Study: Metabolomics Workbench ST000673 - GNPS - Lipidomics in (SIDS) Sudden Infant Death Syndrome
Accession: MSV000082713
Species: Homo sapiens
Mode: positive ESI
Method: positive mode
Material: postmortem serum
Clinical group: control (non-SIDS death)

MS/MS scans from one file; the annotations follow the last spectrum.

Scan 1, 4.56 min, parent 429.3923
411.3814 <999> C26H51O3+ (loss of H2O); 109.1021 <674> C8H13+; 393.3730 <440> C26H49O2+ (loss of 2 H2O); 429.3893 <229> C26H53O4+ precursor; 127.1118 <115> C8H15O+; 267.2697 <46>; 165.0919 <46>; 67.0561 <43>; 81.0729 <24>
Scan 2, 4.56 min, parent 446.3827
411.3480 <999> C25H47O4+ (loss of H2O + NH3); 285.2419 <313> C17H33O3+; 201.1483 <250> C11H21O3+; 446.3857 <227> C25H52NO5+ precursor; 257.2108 <143> C15H29O3+; 229.1811 <139>; 429.3612 <91>; 411.3880 <48>; 428.2538 <43>; 109.1012 <42> C8H13+; 165.0894 <42>; 127.1121 <37>; 393.3767 <37>; 405.3182 <25>; 429.3959 <25>; 428.3688 <20>
Scan 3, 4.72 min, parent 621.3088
621.3085 <999> C33H51O7P2+ precursor; 509.1844 <535> C25H35O7P2+; 565.2471 <420> C29H43O7P2+ (loss of C4H8); 453.1225 <209> C21H27O7P2+; 335.1775 <166> C19H28O3P+; 279.1148 <142> C15H20O3P+; 271.2061 <118> C19H27O+; 223.0521 <117> C11H12O3P+; 433.1547 <55> C19H31O7P2+; 397.0608 <51> C17H19O7P2+; 215.1434 <51> C15H19O+; 297.1252 <24> C15H22O4P+; 243.1748 <22> C17H23O+; 241.0628 <20>; 241.1956 <19>; 213.1642 <19>; 159.0807 <16>; 377.0920 <14>; 205.0414 <13>; 619.3252 <13>; 193.0415 <12>
Scan 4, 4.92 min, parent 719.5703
719.5685 <999> C39H80N2O7P+ precursor; 184.0724 <406> C5H15NO4P+; 465.3444 <201> C23H50N2O5P+; 701.5546 <55>; 447.3334 <15>
Scan 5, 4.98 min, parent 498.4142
463.3777 <999> C29H51O4+ (loss of H2O + NH3); 337.2734 <903> C21H37O3+; 201.1480 <798> C11H21O3+; 498.4146 <662> C29H56NO5+ precursor; 481.3865 <78> C29H53O5+ (loss of NH3); 263.2366 <57> C18H31O+; 127.1109 <50> C8H15O+
Scan 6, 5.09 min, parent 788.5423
599.4996 <999>; 788.5414 <223> C42H79NO10P+ precursor; 771.5197 <82> C42H76O10P+ (loss of NH3); 184.0726 <46>; 771.4905 <26>
Scan 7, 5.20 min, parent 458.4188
458.4195 <999> C27H56NO4+ precursor; 325.3100 <114> C21H41O2+; 174.1484 <107> C9H20NO2+; 156.1379 <31> C9H18NO+; 440.4081 <14> C27H54NO3+ (loss of H2O); 98.0955 <8> C6H12N+; 116.1090 <8>; 441.4034 <7>
Scan 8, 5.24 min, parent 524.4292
489.3951 <999> C31H53O4+ (loss of H2O + NH3); 524.4292 <931> C31H58NO5+ precursor; 335.2560 <880>; 229.1796 <800> C13H25O3+; 159.0808 <617> C11H11O+; 160.0823 <513>; 507.4048 <481> C31H55O5+ (loss of NH3); 215.0799 <181> C9H13NO5+•; 159.0198 <174>; 261.2239 <164>; 131.0863 <146> C10H11+; 107.0496 <126> C7H7O+; 155.1448 <118>; 254.1251 <116>; 216.0814 <95>; 108.0520 <91>; 160.0258 <80>; 317.2484 <78>; 253.1198 <72>; 201.1498 <69>; 145.0640 <67> C10H9O+; 507.4755 <66>
Scan 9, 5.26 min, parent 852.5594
575.5011 <999> C37H67O4+; 835.5374 <116> C43H80O13P+ (loss of NH3); 697.5219 <112> C40H73O9+; 765.4325 <85>; 834.6063 <62>; 184.0716 <37>; 575.5504 <31>; 698.5032 <27>; 834.5784 <22>; 822.4949 <22>; 821.4612 <22>
Scan 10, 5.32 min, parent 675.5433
675.5409 <999> C37H76N2O6P+ precursor; 184.0728 <563> C5H15NO4P+; 657.5320 <20>; 124.9998 <12>
Scan 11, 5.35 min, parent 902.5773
625.5163 <999>; 902.5724 <254> C47H85NO13P+ precursor; 885.5468 <172> C47H82O13P+ (loss of NH3); 339.2887 <47> C21H39O3+
Scan 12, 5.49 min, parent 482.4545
464.4441 <999> C30H58NO2+ (loss of H2O); 264.2690 <897> C18H34N+; 482.4584 <231> C30H60NO3+ precursor; 282.2808 <150>; 446.4353 <97> C30H56NO+ (loss of 2 H2O); 236.2386 <90> C16H30N+; 252.2694 <89> C17H34N+; 297.1590 <32>; 441.3036 <31>; 434.4404 <31>; 465.3670 <27>; 465.4204 <25>; 383.3364 <25>; 465.3320 <23>; 283.1760 <21>
Scan 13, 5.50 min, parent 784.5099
784.5134 <999> C42H75NO10P+ precursor; 599.4997 <712>; 699.5374 <157>; 184.0733 <93>; 219.1739 <91> C15H23O+; 726.4965 <61>; 313.2772 <48>; 640.4603 <43>; 724.5508 <39>; 726.5323 <29>; 367.2793 <17>
Scan 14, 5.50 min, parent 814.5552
625.5179 <999>; 814.5488 <244>; 339.2888 <124> C21H39O3+; 797.5274 <100>; 629.5553 <78>; 184.0747 <52>; 518.2703 <30>; 754.5030 <24>
Scan 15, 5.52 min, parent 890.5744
613.5182 <999> C40H69O4+; 890.5743 <185> C46H85NO13P+ precursor; 873.5487 <160> C46H82O13P+ (loss of NH3); 327.2888 <53> C20H39O3+
Scan 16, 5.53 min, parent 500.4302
465.3925 <999> C29H53O4+ (loss of H2O + NH3); 339.2891 <699> C21H39O3+; 201.1476 <529> C11H21O3+; 500.4304 <449> C29H58NO5+ precursor; 483.4016 <102>; 127.1122 <43> C8H15O+
Scan 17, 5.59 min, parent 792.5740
339.2890 <999> C21H39O3+; 705.5214 <368>; 792.5656 <317> C42H83NO10P+ precursor; 775.5472 <221> C42H80O10P+ (loss of NH3); 704.5191 <100> C38H75NO8P+ (loss of C4H8O2); 603.5328 <88> C39H71O4+; 184.0732 <65> C5H15NO4P+; 757.5407 <61> C42H78O9P+ (loss of H2O + NH3); 337.2768 <32>; 691.5544 <21>
Scan 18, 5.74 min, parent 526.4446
491.4098 <999> C31H55O4+ (loss of H2O + NH3); 526.4451 <460> C31H60NO5+ precursor; 229.1798 <363> C13H25O3+; 337.2729 <333> C21H37O3+; 509.4215 <65> C31H57O5+ (loss of NH3); 263.2370 <30>; 341.1818 <25>; 489.8399 <24>; 155.1396 <22>
Scan 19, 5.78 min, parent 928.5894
651.5335 <999>; 928.5867 <565> C49H87NO13P+ precursor; 911.5612 <192> C49H84O13P+ (loss of NH3); 625.5084 <83>; 892.5552 <67>; 754.5267 <66> C38H77NO11P+; 624.5143 <56> C37H71NO4P+; 753.5104 <53> C42H74O9P+; 910.5758 <48> C49H85NO12P+ (loss of H2O); 752.5447 <40>; 625.5333 <34>; 868.4395 <34>; 752.5001 <32>; 616.1841 <23>; 754.4988 <22>
Scan 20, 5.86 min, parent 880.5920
603.5329 <999> C39H71O4+; 880.5850 <175> C45H87NO13P+ precursor; 863.5648 <156> C45H84O13P+ (loss of NH3); 845.6144 <21>
Scan 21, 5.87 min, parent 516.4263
355.2841 <999> C21H39O4+; 327.2523 <663> C19H35O4+; 516.4254 <526> C29H58NO6+ precursor; 127.1120 <67> C8H15O+; 155.1429 <31>; 57.0734 <22>
Scan 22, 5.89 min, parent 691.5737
691.5740 <999> C38H80N2O6P+ precursor; 184.0731 <272> C5H15NO4P+; 576.5072 <161>; 185.0767 <13>; 124.9991 <6>
Scan 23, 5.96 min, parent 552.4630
552.4614 <999> C33H62NO5+ precursor; 517.4235 <902> C33H57O4+ (loss of H2O + NH3); 257.2107 <794> C15H29O3+; 335.2588 <737> C21H35O3+; 535.4362 <525> C33H59O5+ (loss of NH3); 261.2188 <156>; 183.1763 <51>; 337.2738 <47> C21H37O3+; 317.2491 <44>; 233.2301 <39>; 262.2549 <39>; 201.1824 <28>; 159.1193 <25>; 443.3797 <24>; 243.2175 <22>; 534.4842 <22>; 173.1307 <21>; 81.0702 <21>; 119.0898 <21>; 135.1156 <19>; 147.1179 <19>; 363.2825 <18>
Scan 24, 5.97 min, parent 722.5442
722.5479 <999> C40H78NNaO6P+ precursor; 520.5070 <85>; 502.4964 <81>; 693.0121 <66>; 693.5140 <30>; 462.7956 <20>; 682.4502 <19>; 521.5078 <18>; 652.4430 <15>; 184.0739 <14>; 280.2627 <14> C18H34NO+; 682.4279 <9>; 720.2407 <9>; 503.5038 <9>; 581.4926 <8>; 631.0192 <7>; 638.4261 <7>; 264.2701 <7>; 346.0168 <6>; 631.5259 <6>; 371.2685 <6> C19H41NaO3P+; 656.4310 <6>
Scan 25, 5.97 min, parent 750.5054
609.4880 <999> C40H65O4+; 184.0719 <748>; 750.4968 <392>; 542.4909 <82>; 565.5142 <40>; 725.5540 <34>; 666.4778 <30>; 666.4875 <22>

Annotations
1 (429.3923): Ion C26H53O4+, likely [M+H]+ of C26H52O4; structure open. Confidence 1.00.
2 (446.3827): Ion C25H52NO5+, likely [M+NH4]+ of C25H48O5; structure open. Likely class: Glycerolipids.
3 (621.3088): Ion C33H51O7P2+, likely [M+H]+ of C33H50O7P2; structure open. Confidence 0.95.
Structure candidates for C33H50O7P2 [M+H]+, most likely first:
  CC(C)(C)c1ccc(OP2OCC3(CO2)COP(=O)(Oc2ccc(C(C)(C)C)cc2C(C)(C)C)OC3)c(C(C)(C)C)c1 (0.30)
  CC(C)(C)c1ccc(OP2(=O)OCC3(CO2)COP(=O)(c2ccc(C(C)(C)C)cc2C(C)(C)C)OC3)c(C(C)(C)C)c1 (in silico) (0.04)
  other (0.66)
4 (719.5703): Ion C39H80N2O7P+, likely [M+H]+ of C39H79N2O7P; structure open. Confidence 0.92.
5 (498.4142): [M+NH4]+ of DG 8:0_18:2, C29H52O5 (rule-based lipid annotation).
6 (788.5423): PG 36:4, C42H75O10P, [M+NH4]+; phosphatidylglycerol (or its isomer BMP) by its class-specific fragments.
7 (458.4188): Ion C27H56NO4+, likely [M+H]+ of C27H55NO4; structure open.
Structure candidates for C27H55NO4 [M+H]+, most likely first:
  CCCCCCCCCCCCCCCCCC(=O)OC(C)CN(CC(C)O)CC(C)O (in silico) (0.10)
  other (0.90)
8 (524.4292): Head-group and chain ions give diacylglycerol: DG 10:0_18:3, C31H54O5, [M+NH4]+.
9 (852.5594): Fragments are those of a phosphatidylinositol. Mass fits PI 34:2, C43H79O13P, as [M+NH4]+.
10 (675.5433): Ion C37H76N2O6P+, likely [M+H]+ of C37H75N2O6P; structure open. Likely class: Sphingolipids.
11 (902.5773): Ion C47H85NO13P+, likely [M+NH4]+ of C47H81O13P; structure open. Likely class: Glycerophospholipids.
12 (482.4545): ceramide; Cer 18:1;O2/12:0; C30H59NO3; [M+H]+.
13 (784.5099): Level 3: PS 36:4 | C42H74NO10P | [M+H]+.
14 (814.5552): phosphatidylglycerol (or its isomer BMP); PG 38:5; C44H77O10P; [M+NH4]+.
15 (890.5744): Ion C46H85NO13P+, likely [M+NH4]+ of C46H81O13P; structure open. Likely class: Glycerophospholipids.
16 (500.4302): Lipid: DG 8:0_18:1 (C29H54O5, [M+NH4]+).
17 (792.5740): Ion C42H83NO10P+, likely [M+NH4]+ of C42H79O10P; structure open. Likely class: Glycerophospholipids.
18 (526.4446): Fragments are those of a diacylglycerol. Mass fits DG 10:0_18:2, C31H56O5, as [M+NH4]+.
19 (928.5894): Lipid: PI 40:6 (C49H83O13P, [M+NH4]+).
20 (880.5920): Ion C45H87NO13P+, likely [M+NH4]+ of C45H83O13P; structure open. Likely class: Glycerophospholipids.
21 (516.4263): Ion C29H58NO6+, likely [M+NH4]+ of C29H54O6; structure open. Likely class: Glycerolipids. Confidence 0.99.
22 (691.5737): Ion C38H80N2O6P+, likely [M+H]+ of C38H79N2O6P; structure open. Likely class: Sphingolipids. Confidence 0.91.
23 (552.4630): Head-group and chain ions give diacylglycerol: DG 12:0_18:3, C33H58O5, [M+NH4]+. Double-bond positions are not determined.
24 (722.5442): Ion formula C40H78NNaO6P+; adduct and structure open. This ion alone may not settle the call. Confidence 0.96.
25 (750.5054): Ion formula C42H73NO8P+; adduct and structure open. Likely class: Glycerophospholipids. Confidence 0.98.
